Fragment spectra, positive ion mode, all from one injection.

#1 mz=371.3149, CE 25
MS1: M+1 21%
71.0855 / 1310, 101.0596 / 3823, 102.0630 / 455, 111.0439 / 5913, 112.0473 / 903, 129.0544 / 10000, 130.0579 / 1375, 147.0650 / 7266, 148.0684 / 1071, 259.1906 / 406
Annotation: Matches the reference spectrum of Di(2-ethylhexyl) adipate. Formula C22H42O4, ion [M+H]+, structure CCCCC(CC)COC(=O)CCCCC(=O)OCC(CC)CCCC. Belongs to Fatty Acyls. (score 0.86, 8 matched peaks). tR 754 s.
Annotated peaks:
- 71.0855: C5H11+
- 101.0596: C5H9O2+
- 111.0439: C6H7O2+
- 129.0544: C6H9O3+
- 147.0650: C6H11O4+
- 259.1906: C14H27O4+ from *OC(=O)CCCCC(=O)OCC(CC)CCCC

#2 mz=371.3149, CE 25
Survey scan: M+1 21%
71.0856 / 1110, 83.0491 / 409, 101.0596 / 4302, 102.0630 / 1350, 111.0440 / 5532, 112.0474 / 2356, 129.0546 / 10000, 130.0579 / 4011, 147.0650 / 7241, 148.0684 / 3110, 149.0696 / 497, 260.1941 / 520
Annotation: C22H42O4, [M+H]+: Di(2-ethylhexyl) adipate or an isomer (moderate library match). CCCCC(CC)COC(=O)CCCCC(=O)OCC(CC)CCCC. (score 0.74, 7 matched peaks). tR 756 s.
Annotated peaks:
- 71.0856: C5H11+
- 83.0491: C5H7O+
- 101.0596: C5H9O2+
- 111.0440: C6H7O2+
- 129.0546: C6H9O3+
- 147.0650: C6H11O4+

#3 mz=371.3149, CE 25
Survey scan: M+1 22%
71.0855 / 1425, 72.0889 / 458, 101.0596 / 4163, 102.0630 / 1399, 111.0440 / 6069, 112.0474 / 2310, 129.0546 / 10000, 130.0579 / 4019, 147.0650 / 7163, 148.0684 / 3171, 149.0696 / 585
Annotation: Formula C22H42O4, ion [M+H]+. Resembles Di(2-ethylhexyl) adipate (O=C(CCCCC(=O)OCC(CC)CCCC)OCC(CC)CCCC) but not peak for peak; possibly an isomer. Compound class: Lipids and lipid-like molecules / Fatty Acyls. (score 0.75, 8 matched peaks). tR 718 s.
Annotated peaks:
- 71.0855: C5H11+
- 101.0596: C5H9O2+
- 111.0440: C6H7O2+
- 129.0546: C6H9O3+
- 147.0650: C6H11O4+

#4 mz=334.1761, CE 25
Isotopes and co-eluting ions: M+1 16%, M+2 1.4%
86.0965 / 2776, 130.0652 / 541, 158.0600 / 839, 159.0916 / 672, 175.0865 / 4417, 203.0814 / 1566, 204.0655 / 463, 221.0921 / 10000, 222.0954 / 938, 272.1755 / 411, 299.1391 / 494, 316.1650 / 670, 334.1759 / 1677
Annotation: Ion C17H24N3O4+, likely [M+H]+ of C17H23N3O4; structure open. Likely class: Carboxylic acids and derivatives. Estimated probability 0.96. tR 725 s.
Annotated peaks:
- 86.0965: C5H12N+
- 130.0652: C9H8N+
- 158.0600: C10H8NO+
- 159.0916: C10H11N2+
- 175.0865: C10H11N2O+
- 203.0814: C11H11N2O2+
- 204.0655: C11H10NO3+
- 221.0921: C11H13N2O3+
- 272.1755: C16H22N3O+ (CH2O3 lost)
- 299.1391: C17H19N2O3+ (H2O + NH3 lost)
- 316.1650: C17H22N3O3+ (H2O lost)
- 334.1759: C17H24N3O4+ precursor
Chance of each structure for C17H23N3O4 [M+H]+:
- CC(C)CC(N)C(=O)NC(CC1C(=O)Nc2ccccc21)C(=O)O (in silico) (11%)
- none of these (89%)

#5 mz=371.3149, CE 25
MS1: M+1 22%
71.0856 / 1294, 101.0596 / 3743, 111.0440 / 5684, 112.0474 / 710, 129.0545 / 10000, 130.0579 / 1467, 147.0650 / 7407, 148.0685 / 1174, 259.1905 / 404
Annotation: C22H42O4, seen as [M+H]+. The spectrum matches Di(2-ethylhexyl) adipate, CCCCC(CC)COC(=O)CCCCC(=O)OCC(CC)CCCC (MSI level 2). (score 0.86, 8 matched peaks). tR 745 s.
Annotated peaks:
- 71.0856: C5H11+
- 101.0596: C5H9O2+
- 111.0440: C6H7O2+
- 129.0545: C6H9O3+
- 147.0650: C6H11O4+
- 259.1905: C14H27O4+ from *OC(=O)CCCCC(=O)OCC(CC)CCCC

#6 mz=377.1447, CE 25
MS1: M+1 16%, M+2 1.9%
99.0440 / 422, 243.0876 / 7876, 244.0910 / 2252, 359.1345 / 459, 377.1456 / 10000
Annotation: [M+H]+ of C17H20N4O6. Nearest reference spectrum Riboflavin, Cc1cc2nc3c(=O)[nH]c(=O)nc-3n(CC(O)C(O)C(O)CO)c2cc1C; the fit is partial, so an isomer is as likely. tR 715 s.
Annotated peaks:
- 99.0440: C5H7O2+
- 243.0876: C12H11N4O2+
- 359.1345: C17H19N4O5+ (H2O lost)
- 377.1456: C17H21N4O6+ precursor

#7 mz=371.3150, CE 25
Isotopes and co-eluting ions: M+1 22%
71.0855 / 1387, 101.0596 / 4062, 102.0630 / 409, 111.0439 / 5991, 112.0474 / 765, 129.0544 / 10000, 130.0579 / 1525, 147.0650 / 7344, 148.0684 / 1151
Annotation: [M+H]+, C22H42O4, CCCCC(CC)COC(=O)CCCCC(=O)OCC(CC)CCCC, Di(2-ethylhexyl) adipate [level 2]. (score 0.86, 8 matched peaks). tR 717 s.
Annotated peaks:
- 71.0855: C5H11+
- 101.0596: C5H9O2+
- 111.0439: C6H7O2+
- 129.0544: C6H9O3+
- 147.0650: C6H11O4+

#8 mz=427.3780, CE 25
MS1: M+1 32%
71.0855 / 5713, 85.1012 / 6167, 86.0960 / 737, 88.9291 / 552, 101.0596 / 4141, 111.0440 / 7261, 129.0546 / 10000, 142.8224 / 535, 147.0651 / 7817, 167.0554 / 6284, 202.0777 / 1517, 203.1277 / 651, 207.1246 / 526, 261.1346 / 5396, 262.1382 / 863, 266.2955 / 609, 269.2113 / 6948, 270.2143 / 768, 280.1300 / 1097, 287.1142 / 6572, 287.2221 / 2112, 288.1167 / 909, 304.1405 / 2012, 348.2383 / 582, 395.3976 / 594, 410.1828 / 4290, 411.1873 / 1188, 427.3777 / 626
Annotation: Ion C26H51O4+, likely [M+H]+ of C26H50O4; structure open. Likely class: Fatty Acyls. Estimated probability 0.94. tR 729 s.
Annotated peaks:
- 71.0855: C5H11+
- 85.1012: C6H13+
- 101.0596: C5H9O2+
- 111.0440: C6H7O2+
- 129.0546: C6H9O3+
- 147.0651: C6H11O4+
- 203.1277: C10H19O4+
- 269.2113: C16H29O3+
- 287.2221: C16H31O4+
- 427.3777: C26H51O4+ precursor
Chance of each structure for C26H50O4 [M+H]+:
- bis(8-methylnonyl) hexanedioate, CC(C)CCCCCCCOC(=O)CCCCC(=O)OCCCCCCCC(C)C (20%)
- didecyl hexanedioate, CCCCCCCCCCOC(=O)CCCCC(=O)OCCCCCCCCCC (5%)
- CC(C)CCCC(C)CCOC(=O)CCCCC(=O)OCCC(C)CCCC(C)C (in silico) (4%)
- bis(5-methyl-2-propan-2-ylhexyl) hexanedioate, CC(C)CCC(COC(=O)CCCCC(=O)OCC(CCC(C)C)C(C)C)C(C)C (4%)
- bis(2-ethyloctyl) hexanedioate, CCCCCCC(CC)COC(=O)CCCCC(=O)OCC(CC)CCCCCC (4%)
- none of these (63%)

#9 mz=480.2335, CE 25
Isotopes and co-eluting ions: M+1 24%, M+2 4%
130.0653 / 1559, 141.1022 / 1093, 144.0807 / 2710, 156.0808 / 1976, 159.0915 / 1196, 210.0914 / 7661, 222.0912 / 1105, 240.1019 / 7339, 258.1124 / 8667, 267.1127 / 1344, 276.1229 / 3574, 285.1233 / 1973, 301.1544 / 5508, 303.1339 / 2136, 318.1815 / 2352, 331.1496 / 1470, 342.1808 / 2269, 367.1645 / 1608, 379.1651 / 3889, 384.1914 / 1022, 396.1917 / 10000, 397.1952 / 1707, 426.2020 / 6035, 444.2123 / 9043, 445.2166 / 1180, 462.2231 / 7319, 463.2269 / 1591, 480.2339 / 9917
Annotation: Ion C23H34N3O8+, likely [M+H]+ of C23H33N3O8; structure open. Likely class: Carboxylic acids and derivatives. Estimated probability 0.92. tR 702 s.
Annotated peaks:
- 130.0653: C9H8N+
- 141.1022: C7H13N2O+
- 144.0807: C10H10N+
- 156.0808: C11H10N+
- 159.0915: C10H11N2+
- 210.0914: C14H12NO+
- 222.0912: C15H12NO+
- 240.1019: C15H14NO2+
- 258.1124: C15H16NO3+
- 276.1229: C15H18NO4+
- 285.1233: C16H17N2O3+
- 301.1544: C17H21N2O3+
- 303.1339: C16H19N2O4+
- 318.1815: C17H24N3O3+
- 331.1496: C14H23N2O7+
- 342.1808: C19H24N3O3+
- 367.1645: C21H23N2O4+
- 379.1651: C22H23N2O4+
- 384.1914: C21H26N3O4+ (C2H8O4 lost)
- 396.1917: C22H26N3O4+ (CH8O4 lost)
- 426.2020: C23H28N3O5+ (3 H2O lost)
- 444.2123: C23H30N3O6+ (2 H2O lost)
- 462.2231: C23H32N3O7+ (H2O lost)
- 480.2339: C23H34N3O8+ precursor

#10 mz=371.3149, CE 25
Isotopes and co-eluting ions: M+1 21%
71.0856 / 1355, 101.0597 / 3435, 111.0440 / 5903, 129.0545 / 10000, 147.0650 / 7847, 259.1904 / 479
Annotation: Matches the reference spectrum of Di(2-ethylhexyl) adipate. Formula C22H42O4, ion [M+H]+, structure CCCCC(CC)COC(=O)CCCCC(=O)OCC(CC)CCCC. tR 754 s.
Annotated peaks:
- 71.0856: C5H11+
- 101.0597: C5H9O2+
- 111.0440: C6H7O2+
- 129.0545: C6H9O3+
- 147.0650: C6H11O4+
- 259.1904: C14H27O4+ from *OC(=O)CCCCC(=O)OCC(CC)CCCC

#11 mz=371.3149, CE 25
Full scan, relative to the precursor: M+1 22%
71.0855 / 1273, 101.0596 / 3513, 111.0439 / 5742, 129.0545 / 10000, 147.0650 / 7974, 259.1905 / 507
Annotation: Putatively Di(2-ethylhexyl) adipate (C22H42O4, [M+H]+): CCC(CCCC)COC(=O)CCCCC(=O)OCC(CC)CCCC Regioisomers cannot be ruled out by MS2. tR 735 s.
Annotated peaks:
- 71.0855: C5H11+
- 101.0596: C5H9O2+
- 111.0439: C6H7O2+
- 129.0545: C6H9O3+
- 147.0650: C6H11O4+
- 259.1905: C14H27O4+ from *OC(=O)CCCCC(=O)OCC(CC)CCCC

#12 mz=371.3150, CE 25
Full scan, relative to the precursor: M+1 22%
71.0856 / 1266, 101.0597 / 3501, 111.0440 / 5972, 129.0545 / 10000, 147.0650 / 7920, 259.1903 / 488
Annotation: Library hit: Di(2-ethylhexyl) adipate; C22H42O4; [M+H]+; CCCCC(CC)COC(=O)CCCCC(=O)OCC(CC)CCCC. tR 717 s.
Annotated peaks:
- 71.0856: C5H11+
- 101.0597: C5H9O2+
- 111.0440: C6H7O2+
- 129.0545: C6H9O3+
- 147.0650: C6H11O4+
- 259.1903: C14H27O4+ from *OC(=O)CCCCC(=O)OCC(CC)CCCC

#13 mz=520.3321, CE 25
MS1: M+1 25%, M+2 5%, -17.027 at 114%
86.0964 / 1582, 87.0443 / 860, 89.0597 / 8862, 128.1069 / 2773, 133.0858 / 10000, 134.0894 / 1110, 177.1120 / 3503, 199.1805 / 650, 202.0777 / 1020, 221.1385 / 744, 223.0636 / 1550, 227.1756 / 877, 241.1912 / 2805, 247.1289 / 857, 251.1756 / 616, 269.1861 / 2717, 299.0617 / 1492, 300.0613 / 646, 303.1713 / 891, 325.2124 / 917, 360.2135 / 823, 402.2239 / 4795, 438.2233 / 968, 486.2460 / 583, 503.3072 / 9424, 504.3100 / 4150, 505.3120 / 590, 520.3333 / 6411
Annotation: Composition C22H50NO12+; not identified further. Likely class: Organooxygen compounds. Estimated probability 0.93. tR 748 s.
Annotated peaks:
- 87.0443: C4H7O2+
- 89.0597: C4H9O2+
- 133.0858: C6H13O3+
- 177.1120: C8H17O4+
- 221.1385: C10H21O5+
- 402.2239: C20H34O8+•
- 503.3072: C22H47O12+ (NH3 lost)
- 520.3333: C22H50NO12+ precursor

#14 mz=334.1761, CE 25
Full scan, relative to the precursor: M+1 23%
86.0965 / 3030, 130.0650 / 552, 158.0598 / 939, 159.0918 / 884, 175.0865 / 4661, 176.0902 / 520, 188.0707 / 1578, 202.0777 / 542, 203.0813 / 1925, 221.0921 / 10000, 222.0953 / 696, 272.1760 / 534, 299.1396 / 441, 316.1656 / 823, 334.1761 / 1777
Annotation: Ion C17H24N3O4+, likely [M+H]+ of C17H23N3O4; structure open. Estimated probability 0.95. tR 709 s.
Annotated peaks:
- 86.0965: C5H12N+
- 130.0650: C9H8N+
- 158.0598: C10H8NO+
- 159.0918: C10H11N2+
- 175.0865: C10H11N2O+
- 188.0707: C11H10NO2+
- 203.0813: C11H11N2O2+
- 221.0921: C11H13N2O3+
- 272.1760: C16H22N3O+ (CH2O3 lost)
- 299.1396: C17H19N2O3+ (H2O + NH3 lost)
- 316.1656: C17H22N3O3+ (H2O lost)
- 334.1761: C17H24N3O4+ precursor
Chance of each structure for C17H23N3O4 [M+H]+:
- CC(C)CC(N)C(=O)NC(CC1C(=O)Nc2ccccc21)C(=O)O (in silico) (11%)
- none of these (89%)

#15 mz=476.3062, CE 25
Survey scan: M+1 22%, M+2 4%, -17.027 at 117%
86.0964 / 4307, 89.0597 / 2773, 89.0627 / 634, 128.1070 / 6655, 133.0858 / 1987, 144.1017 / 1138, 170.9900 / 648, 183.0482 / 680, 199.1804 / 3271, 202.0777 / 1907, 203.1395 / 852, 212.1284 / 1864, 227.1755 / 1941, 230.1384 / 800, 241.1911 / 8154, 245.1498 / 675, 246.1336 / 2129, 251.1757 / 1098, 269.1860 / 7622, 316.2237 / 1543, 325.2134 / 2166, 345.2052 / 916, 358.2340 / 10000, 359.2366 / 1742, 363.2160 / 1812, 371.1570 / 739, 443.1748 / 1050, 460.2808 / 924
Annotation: Composition C20H46NO11+; not identified further. Likely class: Organooxygen compounds. This ion alone may not settle the call. Estimated probability 0.97. tR 738 s.
Annotated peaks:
- 89.0597: C4H9O2+
- 133.0858: C6H13O3+
- 212.1284: C11H18NO3+
- 230.1384: C11H20NO4+
- 246.1336: C11H20NO5+

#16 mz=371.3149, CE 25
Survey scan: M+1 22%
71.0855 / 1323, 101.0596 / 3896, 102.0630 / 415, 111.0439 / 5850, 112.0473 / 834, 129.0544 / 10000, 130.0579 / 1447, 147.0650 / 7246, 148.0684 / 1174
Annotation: C22H42O4, seen as [M+H]+. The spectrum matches Di(2-ethylhexyl) adipate, CCCCC(CC)COC(=O)CCCCC(=O)OCC(CC)CCCC (MSI level 2). Compound class: Lipids and lipid-like molecules > Fatty Acyls. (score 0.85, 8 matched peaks). tR 735 s.
Annotated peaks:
- 71.0855: C5H11+
- 101.0596: C5H9O2+
- 111.0439: C6H7O2+
- 129.0544: C6H9O3+
- 147.0650: C6H11O4+

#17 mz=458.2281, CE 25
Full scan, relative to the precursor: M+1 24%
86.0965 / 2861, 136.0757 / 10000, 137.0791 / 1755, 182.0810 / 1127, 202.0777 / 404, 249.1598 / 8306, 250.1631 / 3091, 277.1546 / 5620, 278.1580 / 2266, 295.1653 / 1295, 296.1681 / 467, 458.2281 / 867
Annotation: Ion C24H32N3O6+, likely [M+H]+ of C24H31N3O6; structure open. Likely class: Polypeptides. Estimated probability 0.97. tR 710 s.
Annotated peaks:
- 86.0965: C5H12N+
- 136.0757: C8H10NO+
- 182.0810: C9H12NO3+
- 249.1598: C14H21N2O2+
- 277.1546: C15H21N2O3+
- 295.1653: C15H23N2O4+
- 458.2281: C24H32N3O6+ precursor
Chance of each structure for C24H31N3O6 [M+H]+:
- Tyr-Leu-Tyr, CC(C)CC(NC(=O)C(N)Cc1ccc(O)cc1)C(=O)NC(Cc1ccc(O)cc1)C(=O)O (45%)
- none of these (55%)

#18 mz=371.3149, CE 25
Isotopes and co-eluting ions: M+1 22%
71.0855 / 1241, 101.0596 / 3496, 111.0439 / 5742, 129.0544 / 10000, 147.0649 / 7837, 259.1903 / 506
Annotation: [M+H]+, C22H42O4, CCCCC(CC)COC(=O)CCCCC(=O)OCC(CC)CCCC, Di(2-ethylhexyl) adipate [level 2]. tR 745 s.
Annotated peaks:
- 71.0855: C5H11+
- 101.0596: C5H9O2+
- 111.0439: C6H7O2+
- 129.0544: C6H9O3+
- 147.0649: C6H11O4+
- 259.1903: C14H27O4+ from *OC(=O)CCCCC(=O)OCC(CC)CCCC

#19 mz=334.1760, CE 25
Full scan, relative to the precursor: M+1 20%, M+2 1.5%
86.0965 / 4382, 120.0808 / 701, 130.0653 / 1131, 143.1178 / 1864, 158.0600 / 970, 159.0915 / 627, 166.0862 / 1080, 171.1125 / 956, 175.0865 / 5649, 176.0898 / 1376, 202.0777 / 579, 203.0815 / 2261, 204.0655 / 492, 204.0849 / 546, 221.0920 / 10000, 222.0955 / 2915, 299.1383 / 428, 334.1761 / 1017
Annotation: Ion C17H24N3O4+, likely [M+H]+ of C17H23N3O4; structure open. Estimated probability 0.94. tR 718 s.
Annotated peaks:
- 86.0965: C5H12N+
- 120.0808: C8H10N+
- 130.0653: C9H8N+
- 143.1178: C7H15N2O+
- 158.0600: C10H8NO+
- 159.0915: C10H11N2+
- 166.0862: C9H12NO2+
- 171.1125: C8H15N2O2+
- 175.0865: C10H11N2O+
- 203.0815: C11H11N2O2+
- 204.0655: C11H10NO3+
- 221.0920: C11H13N2O3+
- 299.1383: C17H19N2O3+ (H2O + NH3 lost)
- 334.1761: C17H24N3O4+ precursor
Chance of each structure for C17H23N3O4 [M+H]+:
- CC(C)CC(N)C(=O)NC(CC1C(=O)Nc2ccccc21)C(=O)O (in silico) (11%)
- none of these (89%)

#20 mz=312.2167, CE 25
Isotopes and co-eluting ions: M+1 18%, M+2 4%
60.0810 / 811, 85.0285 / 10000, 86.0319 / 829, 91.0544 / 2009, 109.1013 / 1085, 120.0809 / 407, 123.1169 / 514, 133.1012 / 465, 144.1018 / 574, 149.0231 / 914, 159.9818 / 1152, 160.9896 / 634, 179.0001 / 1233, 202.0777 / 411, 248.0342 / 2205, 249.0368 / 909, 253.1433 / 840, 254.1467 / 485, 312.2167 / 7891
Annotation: [M+H]+ of CAR 10:2, C17H29NO4 (rule-based lipid annotation). tR 710 s.
Annotated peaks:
- 60.0810: C3H10N+
- 85.0285: C4H5O2+
- 91.0544: C7H7+
- 109.1013: C8H13+
- 120.0809: C8H10N+
- 123.1169: C9H15+
- 133.1012: C10H13+
- 144.1018: C7H14NO2+
- 149.0231: C8H5O3+
- 253.1433: C14H21O4+ (C3H9N lost)
- 312.2167: C17H30NO4+ precursor

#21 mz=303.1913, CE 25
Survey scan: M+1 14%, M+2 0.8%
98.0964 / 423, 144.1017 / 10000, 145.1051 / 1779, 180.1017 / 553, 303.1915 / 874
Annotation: Ion C14H27N2O5+, likely [M+H]+ of C14H26N2O5; structure open. Likely class: Carboxylic acids and derivatives. Estimated probability 0.97. tR 720 s.
Annotated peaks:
- 98.0964: C6H12N+
- 144.1017: C7H14NO2+
- 303.1915: C14H27N2O5+ precursor

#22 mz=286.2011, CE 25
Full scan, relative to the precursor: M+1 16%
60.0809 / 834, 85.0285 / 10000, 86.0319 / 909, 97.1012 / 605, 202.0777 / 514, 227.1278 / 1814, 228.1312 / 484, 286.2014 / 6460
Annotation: [M+H]+ of CAR 8:1, C15H27NO4 (rule-based lipid annotation). tR 753 s.
Annotated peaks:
- 60.0809: C3H10N+
- 85.0285: C4H5O2+
- 97.1012: C7H13+
- 227.1278: C12H19O4+ (C3H9N lost)
- 286.2014: C15H28NO4+ precursor

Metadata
Species: Homo sapiens
Mass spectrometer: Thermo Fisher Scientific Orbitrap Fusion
This injection: material: infant stool; clinical group: maternal vitamin D deficient (25-D <20 ng/mL); extract: methanol; sample source: Infant Stool MS Ionization; chromatography: Reversed phase; Phenomenex Luna C18 (100 mm x 1 mm, 3-micron, 100 angstrom Pore); vitamin d status: Low
Project: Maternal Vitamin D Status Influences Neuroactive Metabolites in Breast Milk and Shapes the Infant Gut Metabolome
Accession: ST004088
